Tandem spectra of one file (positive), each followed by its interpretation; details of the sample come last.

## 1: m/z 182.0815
faint:
77.0384 [C6H5+ phenyl],92.0583,96.0532,103.0547 [C8H7+ (CH5NO3 lost)],109.0645 [C7H9O+ (*Cc1ccc(O)cc1)],124.0478,165.0559
moderate:
105.0448,107.0495 [C7H7O+ hydroxybenzyl],118.0648 [C8H8N+ (CH2O2 + H2O lost)],120.0517,137.0800,147.0428
intense:
91.0543 [C7H7+ benzyl/tropylium],95.0494 [C6H7O+ (*c1ccc(O)cc1)],119.0492 [C8H7O+ (CH5NO2 lost)],123.0444 [C7H7O2+ (C2H5NO lost)],136.0755 [C8H10NO+ tyrosine immonium]
Result: Tyrosine, C9H11NO3, [M+H]+, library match (level 2). SMILES c1(O)ccc(CC(N)C(=O)O)cc1 No standard was run, so an isomer is possible. Class: Organic acids and derivatives > Carboxylic acids and derivatives. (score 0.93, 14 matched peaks). Retention time: 22 s.

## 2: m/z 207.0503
faint:
70.0017,87.0077 [C3H3O3+],102.0265,115.0027,140.0035,144.0380,157.0130
moderate:
68.9977 [C3HO2+],119.0339 [C4H7O4+ (C3H4O3 lost)],125.0241 [C6H5O3+ (CH6O4 lost)],129.0187 [C5H5O4+ (C2H6O3 lost)]
intense:
101.0231 [C4H5O3+],111.0076 [C5H3O3+ (C2H8O4 lost)],139.0024,143.0338 [C6H7O4+ (CH2O2 + H2O lost)]
Result: C7H11O7+; most likely C7H10O7 as [M+H]+. No structure assigned. Likely class: Carboxylic acids and derivatives. Confidence 1.00. Retention time: 28 s.
Candidates for C7H10O7 [M+H]+, with the chance of each: 0.37 2-hydroxy-2-(2-methoxy-2-oxoethyl)butanedioic acid, COC(=O)CC(O)(CC(=O)O)C(=O)O | 0.06 3-Hydroxy-3-(methoxycarbonyl)pentanedioic acid, COC(=O)C(O)(CC(=O)O)CC(=O)O | 0.57 not listed

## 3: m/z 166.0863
faint:
77.0389,79.0547 [C6H7+ (*c1ccccc1)],91.0541 [C7H7+ benzyl/tropylium],93.0699 [C7H9+ (*Cc1ccccc1)],95.0490 [C6H7O+ (C3H5NO lost)],104.0575,107.0489,119.0726
moderate:
105.0448,121.0835
intense:
103.0541 [C8H7+ (CH5NO2 lost)],120.0805 [C8H10N+ phenylalanine immonium]
Result: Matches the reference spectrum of Phenylalanine. Formula C9H11NO2, ion [M+H]+, structure NC(Cc1ccccc1)C(=O)O. Isomers are not excluded. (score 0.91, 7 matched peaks). Retention time: 32 s.

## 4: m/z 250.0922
faint:
81.0332 [C5H5O+],131.0202,145.0497 [C6H9O4+],156.0380
moderate:
99.0078 [C4H3O3+],115.0384 [C5H7O3+],140.0219,151.0388 [C8H7O3+ (CH9NO4 lost)],169.0500 [C8H9O4+ (CH7NO3 lost)],187.0591 [C8H11O5+ (CH5NO2 lost)],215.0530
intense:
99.0442 [C5H7O2+],109.0282 [C6H5O2+],113.0600 [C6H9O2+],127.0388 [C6H7O3+],137.0234 [C7H5O3+],141.0553 [C7H9O3+],155.0341 [C7H7O4+ (C2H9NO3 lost)]
Result: C9H16NO7+; most likely C9H12O7 as [M+NH4]+. No structure assigned. Confidence 1.00. Retention time: 35 s.

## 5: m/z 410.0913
faint:
117.9937,140.0383 [C3H10NO3S+],140.9974,156.0192,165.0000 [C8H5O2S+],178.0329 [C9H8NOS+],179.0169 [C9H7O2S+],181.0322 [C9H9O2S+],197.0263 [C9H9O3S+],255.0306
moderate:
163.0403,183.0112 [C8H7O3S+],242.0506,272.0593 [C11H14NO5S+],304.0340
intense:
139.0392 [C7H7O3+],155.0165 [C7H7O2S+],303.0331 [C15H11O5S+]
Result: C18H20NO8S+; most likely C18H19NO8S as [M+H]+. No structure assigned. Likely class: Flavonoids. Confidence 0.98. Retention time: 43 s.

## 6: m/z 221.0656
faint:
105.0183 [C3H5O4+],112.0116,115.0025,116.0421,140.0063,157.0122 [C6H5O5+ (C2H8O2 lost)],158.0523
moderate:
68.9976 [C3HO2+],87.0070 [C3H3O3+],115.0387 [C5H7O3+],133.0491 [C5H9O4+ (C3H4O3 lost)]
intense:
111.0074 [C5H3O3+],129.0174 [C5H5O4+ (C3H8O3 lost)],139.0025,157.0485
Result: C8H13O7+; most likely C8H12O7 as [M+H]+. No structure assigned. Likely class: Carboxylic acids and derivatives. Confidence 1.00. Retention time: 52 s.
Candidates for C8H12O7 [M+H]+, with the chance of each: 0.40 2-(2-ethoxy-2-oxoethyl)-2-hydroxybutanedioic acid, CCOC(=O)CC(O)(CC(=O)O)C(=O)O | 0.04 Citronensauredimethylester, COC(=O)CC(O)(CC(=O)OC)C(=O)O | 0.03 3-ethoxycarbonyl-3-hydroxypentanedioic acid, CCOC(=O)C(O)(CC(=O)O)CC(=O)O | 0.53 not listed

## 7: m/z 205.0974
faint:
91.0546 [C7H7+],119.0680,145.0840,147.0635,155.0602,160.0756
moderate:
115.0537 [C9H7+ (C2H6N2O2 lost)],117.0584,130.0650 [C9H8N+ indolylmethyl (quinolinium)],132.0806 [C9H10N+ (*Cc1c[nH]c2ccccc12)],142.0646 [C10H8N+ (CH5NO2 lost)],159.0918 [C10H11N2+ tryptophan immonium],170.0602 [C11H8NO+ (H2O + NH3 lost)],188.0701 [C11H10NO2+ (NH3 lost)]
intense:
118.0651 [C8H8N+ (*c1c[nH]c2ccccc12)],143.0726 [C10H9N+•],144.0804 [C10H10N+ (CH3NO2 lost)],146.0601 [C9H8NO+ (C2H5NO lost)]
Result: Level 2: Tryptophan | C11H12N2O2 | [M+H]+ | NC(Cc1c[nH]c2ccccc12)C(=O)O A positional isomer or stereoisomer could give the same spectrum. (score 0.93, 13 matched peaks). Retention time: 58 s.

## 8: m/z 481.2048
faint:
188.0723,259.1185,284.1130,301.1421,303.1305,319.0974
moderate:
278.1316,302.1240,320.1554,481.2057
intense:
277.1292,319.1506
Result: Unknown. Retention time: 61 s.

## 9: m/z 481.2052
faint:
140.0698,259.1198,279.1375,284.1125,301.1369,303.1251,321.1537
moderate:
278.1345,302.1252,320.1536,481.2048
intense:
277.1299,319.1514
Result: No confident match or formula. Retention time: 63 s.

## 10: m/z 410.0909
faint:
140.0408,185.0100,225.0224 [C10H9O4S+],285.0265,288.0679 [C15H14NO3S+],304.0355
moderate:
163.0398 [C9H7O3+],179.0155 [C9H7O2S+],184.0133,195.0122,196.0427 [C9H10NO2S+],242.0556,255.0314 [C11H11O5S+],272.0558 [C14H10NO5+]
intense:
139.0387 [C7H7O3+],155.0162 [C7H7O2S+],183.0105 [C8H7O3S+],303.0328 [C15H11O5S+]
Result: C18H20NO8S+; most likely C18H19NO8S as [M+H]+. No structure assigned. Likely class: Flavonoids. Confidence 0.98. Retention time: 122 s.

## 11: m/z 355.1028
faint:
117.0339 [C8H5O+],164.0411
moderate:
135.0435 [C8H7O2+],145.0278 [C9H5O2+]
intense:
163.0386 [C9H7O3+]
Result: [M+H]+ of Chlorogenic Acid (C16H18O9); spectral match. O=C(C=Cc1ccc(O)c(O)c1)OC1CC(O)(C(=O)O)CC(O)C1O Ambiguous: Cryptochlorogenic acid (O=C(C=Cc1ccc(O)c(O)c1)OC1C(O)CC(O)(C(=O)O)CC1O) fits too. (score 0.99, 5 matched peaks). Retention time: 129 s.

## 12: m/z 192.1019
faint:
132.0789,135.0406,181.0735
moderate:
107.0737 [C7H9N+•],108.0820,134.0593 [C8H8NO+ (C3H6O lost)],149.0837 [C9H11NO+•],174.0903
intense:
150.0909 [C9H12NO+ (C2H2O lost)],192.1015 [C11H14NO2+ (precursor)]
Result: Ion formula C11H14NO2+; adduct and structure open. Confidence 1.00. Retention time: 163 s.

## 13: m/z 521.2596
moderate:
87.0455,95.0481,97.0289 [C5H5O2+],99.0458,115.0403,123.1165 [C9H15+],133.0489 [C5H9O4+],139.1129,149.1324 [C11H17+],151.1115 [C10H15O+],169.1232 [C10H17O2+],173.1322 [C13H17+],210.1573,227.1642 [C13H23O3+]
intense:
133.1011 [C10H13+],153.0913 [C9H13O2+],191.1427 [C13H19O+],209.1536 [C13H21O2+]
Result: Ion formula C24H41O12+; adduct and structure open. Confidence 1.00. Retention time: 179 s.

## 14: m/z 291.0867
faint:
111.0433 [C6H7O2+],119.0491 [C8H7O+],124.0475,133.0649 [C9H9O+],143.0506,148.0478,163.0379,177.0556 [C10H9O3+],189.0552 [C11H9O3+]
moderate:
140.0438,147.0440 [C9H7O2+],161.0596 [C10H9O2+],165.0551 [C9H9O3+],179.0697 [C10H11O3+],207.0654 [C11H11O4+ (C4H4O2 lost)]
intense:
123.0439 [C7H7O2+],139.0390 [C7H7O3+]
Result: [M+H]+, C15H14O6, c1(O)cc(C2Oc3cc(O)cc(O)c3CC2O)ccc1O, epicatechin [level 2] Ambiguous: 3`,4,4`,5,7-Pentahydroxyflavan (Oc1cc(O)c2c(c1)OC(c1ccc(O)c(O)c1)CC2O) fits too. Retention time: 184 s.

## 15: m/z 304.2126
moderate:
95.0865,127.0396 [C6H7O3+],197.1737,222.1851 [C14H24NO+ (CH6O4 lost)],225.2051,233.1542 [C15H21O2+ (H9NO3 lost)],240.1950 [C14H26NO2+ (CH2O2 + H2O lost)],242.2112 [C14H28NO2+ (CH2O3 lost)],251.1792,266.1756,284.1865,287.2044,304.2116 [C15H30NO5+ (precursor)]
intense:
196.1698 [C12H22NO+],224.2003 [C14H26NO+ (CH4O4 lost)],250.1805 [C15H24NO2+ (3 H2O lost)],268.1907 [C15H26NO3+ (2 H2O lost)],286.2015 [C15H28NO4+ (H2O lost)]
Result: C15H30NO5+; most likely C15H29NO5 as [M+H]+. No structure assigned. Confidence 0.92. Retention time: 197 s.

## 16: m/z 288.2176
faint:
81.0701,93.0703,107.0859 [C8H11+],133.1013,135.1152,196.1693 [C12H22NO+ (C3H8O3 lost)],201.0543,208.2054 [C14H26N+ (CH4O4 lost)],224.2009 [C14H26NO+ (CH2O2 + H2O lost)],250.1798,269.1938
moderate:
95.0861 [C7H11+],226.2170 [C14H28NO+ (CH2O3 lost)],252.1963 [C15H26NO2+ (2 H2O lost)],268.1910,271.2088,286.2003
intense:
270.2067 [C15H28NO3+ (H2O lost)]
Result: Ion formula C15H30NO4+; adduct and structure open. Confidence 1.00. Retention time: 211 s.

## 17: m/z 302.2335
faint:
210.1853,222.2206,266.2123 [C16H28NO2+ (2 H2O lost)],286.2296
moderate:
240.2332 [C15H30NO+ (CH2O3 lost)],285.2249,302.2325 [C16H32NO4+ (precursor)]
intense:
284.2223 [C16H30NO3+ (H2O lost)]
Result: C16H32NO4+; most likely C16H31NO4 as [M+H]+. No structure assigned. Confidence 0.91. Retention time: 220 s.

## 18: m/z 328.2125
faint:
131.0846 [C10H11+],133.1008 [C10H13+],145.1006 [C11H13+],147.0808 [C10H11O+],147.1172 [C11H15+],161.0960 [C11H13O+],201.1647 [C15H21+],249.2047,275.1658,328.2123 [C17H30NO5+ (precursor)]
moderate:
121.0652 [C8H9O+],159.1174 [C12H15+],229.1591 [C16H21O+ (CH9NO4 lost)],238.2167 [C15H28NO+ (C2H2O4 lost)],266.2122 [C16H28NO2+ (CH2O3 lost)],311.2044
intense:
248.2017 [C16H26NO+ (CH4O4 lost)],310.2015 [C17H28NO4+ (H2O lost)]
Result: Ion formula C17H30NO5+; adduct and structure open. Confidence 0.99. Retention time: 225 s.

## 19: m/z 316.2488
faint:
72.0819,95.0863,109.1016,133.0999,135.1172 [C10H15+],149.0599 [C9H9O2+],196.1691,224.1991,226.2175 [C14H28NO+ (C3H6O3 lost)],250.1782,254.2105,268.1887,300.2157 [C16H30NO4+ (CH4 lost)],300.2454
moderate:
299.2416
intense:
298.2377 [C17H32NO3+ (H2O lost)],316.2485 [C17H34NO4+ (precursor)]
Result: Ion formula C17H34NO4+; adduct and structure open. Confidence 1.00. Retention time: 225 s.

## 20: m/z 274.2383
faint:
71.0777,238.2203,255.2086,260.0074
moderate:
254.2118,257.2303,260.0319,274.2362 [C15H32NO3+ (precursor)]
intense:
256.2265 [C15H30NO2+ (H2O lost)]
Result: Ion formula C15H32NO3+; adduct and structure open. Confidence 0.98. Retention time: 233 s.
Candidates for C15H31NO3 [M+H]+, with the chance of each: 0.08 CCCCCCCCCCCNC(C(=O)O)C(C)O | 0.03 2-(dodecylamino)-3-hydroxypropanoic acid, CCCCCCCCCCCCNC(CO)C(=O)O | 0.89 not listed

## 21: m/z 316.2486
faint:
149.0591,236.2368,281.2293
moderate:
252.2339,299.2415,316.2484 [C17H34NO4+ (precursor)]
intense:
280.2273 [C17H30NO2+ (2 H2O lost)],298.2380 [C17H32NO3+ (H2O lost)]
Result: Ion formula C17H34NO4+; adduct and structure open. Confidence 1.00. Retention time: 254 s.

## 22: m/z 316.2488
faint:
105.0331,125.0580,149.0609,300.2448
moderate:
252.2326 [C16H30NO+ (CH2O2 + H2O lost)],281.2328,299.2428,316.2491 [C17H34NO4+ (precursor)]
intense:
280.2267 [C17H30NO2+ (2 H2O lost)],298.2380 [C17H32NO3+ (H2O lost)]
Result: Ion formula C17H34NO4+; adduct and structure open. Confidence 1.00. Retention time: 256 s.

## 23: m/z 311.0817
faint:
110.0589,125.0577,127.0521,137.1309,141.0534,154.0585,157.0737,173.0591,230.0812,246.1090
moderate:
92.0503 [C6H6N+],108.0438 [C6H6NO+],155.0701 [C8H11O3+],218.0233 [C6H8N3O4S+ (C6H7N lost)],245.1026 [C12H13N4O2+ (H2O2S lost)],311.0809 [C12H15N4O4S+ (precursor)]
intense:
156.0117 [C6H6NO2S+],156.0767 [C6H10N3O2+]
Result: [M+H]+, C12H14N4O4S, Nc1ccc(S(=O)(=O)Nc2cc(OC)nc(OC)n2)cc1, Sulfadimethoxine [level 2] Ambiguous: Sulfadoxine (COc1ncnc(NS(=O)(=O)c2ccc(N)cc2)c1OC) fits too. (Benzenoids / Benzene and substituted derivatives). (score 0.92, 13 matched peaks). Retention time: 260 s.

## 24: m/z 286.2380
faint:
95.0860 [C7H11+],107.0847 [C8H11+],135.0471,135.1201,149.1331 [C11H17+],225.2393,251.2229
moderate:
109.1012 [C8H13+],121.1010 [C9H13+],201.0536,209.2091,222.2223 [C15H28N+ (CH2O2 + H2O lost)],269.2287,286.2361 [C16H32NO3+ (precursor)]
intense:
208.2059 [C14H26N+ (C2H6O3 lost)],224.2379 [C15H30N+ (CH2O3 lost)],250.2169 [C16H28NO+ (2 H2O lost)],268.2277 [C16H30NO2+ (H2O lost)]
Result: C16H32NO3+; most likely C16H31NO3 as [M+H]+. No structure assigned. Confidence 0.97. Retention time: 269 s.

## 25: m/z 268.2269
faint:
93.0694 [C7H9+],107.0862 [C8H11+],109.1001,123.1177 [C9H15+]
moderate:
95.0873,222.2213 [C15H28N+ (CH2O2 lost)],224.2356
intense:
208.2066 [C14H26N+ (C2H4O2 lost)],250.2163 [C16H28NO+ (H2O lost)],268.2275 [C16H30NO2+ (precursor)]
Result: Ion formula C16H30NO2+; adduct and structure open. Confidence 0.99. Co-elutes with scan 24, which gives this ion as a fragment: possibly formed in the source. Retention time: 271 s.

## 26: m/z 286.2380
faint:
81.0702 [C6H9+],107.0852 [C8H11+],121.1012 [C9H13+],123.1175 [C9H15+],149.1319 [C11H17+],191.1800 [C14H23+ (C2H9NO3 lost)],209.2091,222.2212 [C15H28N+ (CH2O2 + H2O lost)],251.2200,286.2378 [C16H32NO3+ (precursor)]
moderate:
95.0857 [C7H11+],109.1015 [C8H13+],135.1167 [C10H15+],208.2061 [C14H26N+ (C2H6O3 lost)],224.2375 [C15H30N+ (CH2O3 lost)],269.2312
intense:
250.2168 [C16H28NO+ (2 H2O lost)],268.2273 [C16H30NO2+ (H2O lost)]
Result: C16H32NO3+; most likely C16H31NO3 as [M+H]+. No structure assigned. Confidence 0.99. Retention time: 272 s.

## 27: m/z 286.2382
faint:
81.0702 [C6H9+],93.0699 [C7H9+],107.0857 [C8H11+],121.1010 [C9H13+],123.1169 [C9H15+],135.1164 [C10H15+],149.1325 [C11H17+],209.2101,222.2224 [C15H28N+ (CH2O2 + H2O lost)],251.2164
moderate:
95.0858 [C7H11+],109.1011 [C8H13+],208.2068 [C14H26N+ (C2H6O3 lost)],224.2377 [C15H30N+ (CH2O3 lost)],269.2303,286.2383 [C16H32NO3+ (precursor)]
intense:
250.2169 [C16H28NO+ (2 H2O lost)],268.2277 [C16H30NO2+ (H2O lost)]
Result: C16H32NO3+; most likely C16H31NO3 as [M+H]+. No structure assigned. Confidence 0.99. Retention time: 274 s.

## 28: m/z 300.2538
faint:
84.0817,95.0856,109.1021,135.1160,191.1795,239.2564,284.2509
moderate:
222.2224 [C15H28N+ (C2H6O3 lost)],238.2531 [C16H32N+ (CH2O3 lost)],264.2329 [C17H30NO+ (2 H2O lost)],283.2473,300.2555 [C17H34NO3+ (precursor)]
intense:
282.2437 [C17H32NO2+ (H2O lost)]
Result: C17H34NO3+; most likely C17H33NO3 as [M+H]+. No structure assigned. Confidence 0.96. Retention time: 274 s.

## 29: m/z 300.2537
faint:
95.0858,109.1009,222.2218 [C15H28N+ (C2H6O3 lost)],239.2559
moderate:
238.2529 [C16H32N+ (CH2O3 lost)],264.2325 [C17H30NO+ (2 H2O lost)],283.2463,300.2536 [C17H34NO3+ (precursor)]
intense:
282.2430 [C17H32NO2+ (H2O lost)]
Result: C17H34NO3+; most likely C17H33NO3 as [M+H]+. No structure assigned. Confidence 0.97. Retention time: 275 s.

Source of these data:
Source given for the study: food metagenome
Acquired on: maXis
Extract: ethanol-water (19:1)
Method: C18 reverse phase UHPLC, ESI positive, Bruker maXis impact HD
Food category: food_source_plant
Material: mangosteen
Setting: solid material, frozen
Data set: GFOP - Food - Beverage - Data set 1
Keywords: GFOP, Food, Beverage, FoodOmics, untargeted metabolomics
